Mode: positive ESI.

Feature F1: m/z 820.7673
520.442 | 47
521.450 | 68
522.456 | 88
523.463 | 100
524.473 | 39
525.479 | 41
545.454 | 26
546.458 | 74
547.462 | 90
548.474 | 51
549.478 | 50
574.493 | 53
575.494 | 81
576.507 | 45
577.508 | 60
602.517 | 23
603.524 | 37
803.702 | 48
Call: Unknown. Observed at 10.0 min.

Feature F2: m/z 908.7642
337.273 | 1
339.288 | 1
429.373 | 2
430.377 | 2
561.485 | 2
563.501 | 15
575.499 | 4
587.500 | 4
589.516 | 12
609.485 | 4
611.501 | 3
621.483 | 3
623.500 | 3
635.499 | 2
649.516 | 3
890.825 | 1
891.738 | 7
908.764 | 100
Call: Fragments: 891.738 C58H99O6+, 589.516 C38H69O4+, 563.501 C36H67O4+. [M+NH4]+ of TG 55:7, C58H98O6 (rule-based lipid annotation). Only the total of carbons and double bonds is known. Observed at 10.2 min.

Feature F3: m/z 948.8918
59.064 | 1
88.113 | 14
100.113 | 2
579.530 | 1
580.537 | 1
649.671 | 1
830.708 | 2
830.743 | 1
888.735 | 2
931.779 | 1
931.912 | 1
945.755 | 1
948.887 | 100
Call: Unknown. Observed at 10.9 min.

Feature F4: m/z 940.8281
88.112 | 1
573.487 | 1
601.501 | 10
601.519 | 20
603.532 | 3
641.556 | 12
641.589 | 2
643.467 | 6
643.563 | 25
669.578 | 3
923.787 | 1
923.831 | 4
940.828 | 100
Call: Assigned ions: 669.578 C44H77O4+, 643.563 C42H75O4+, 641.589 C43H77O3+, 603.532 C39H71O4+, 601.519 C39H69O4+, 573.487 C37H65O4+. Composition C60H110NO6+; not identified further. (p = 0.96). Observed at 10.9 min.

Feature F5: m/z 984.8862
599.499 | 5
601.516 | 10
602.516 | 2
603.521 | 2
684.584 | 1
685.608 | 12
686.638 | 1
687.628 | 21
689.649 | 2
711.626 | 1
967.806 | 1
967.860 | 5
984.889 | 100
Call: Composition C63H118NO6+; not identified further. (p = 1.00). Observed at 11.2 min.

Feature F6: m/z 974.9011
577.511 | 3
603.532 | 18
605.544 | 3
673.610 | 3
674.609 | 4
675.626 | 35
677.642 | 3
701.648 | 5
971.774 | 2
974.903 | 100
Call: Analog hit: TG 56:2 | [M+NH4]+ | delta +42.0470 | +C3H6. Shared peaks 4, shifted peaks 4. Ion C62H120NO6+, neutral C62H116O6. Reads as C3H6 more (longer chain). Treat the relationship as a lead only. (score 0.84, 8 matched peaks). Observed at 11.3 min.

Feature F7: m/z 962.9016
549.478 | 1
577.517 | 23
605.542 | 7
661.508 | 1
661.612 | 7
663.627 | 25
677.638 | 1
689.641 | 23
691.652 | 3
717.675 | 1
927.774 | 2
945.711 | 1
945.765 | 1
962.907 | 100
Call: Peaks explained: 717.675 C47H89O4+, 689.641 C45H85O4+, 663.627 C43H83O4+, 661.612 C43H81O4+, 577.517 C37H69O4+. Composition C61H120NO6+; not identified further. (p = 1.00). Observed at 11.7 min.

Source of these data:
Sample origin: Homo sapiens
Material: plasma
Time: visit 3
Clinical group: metabolic syndrome
Dataset: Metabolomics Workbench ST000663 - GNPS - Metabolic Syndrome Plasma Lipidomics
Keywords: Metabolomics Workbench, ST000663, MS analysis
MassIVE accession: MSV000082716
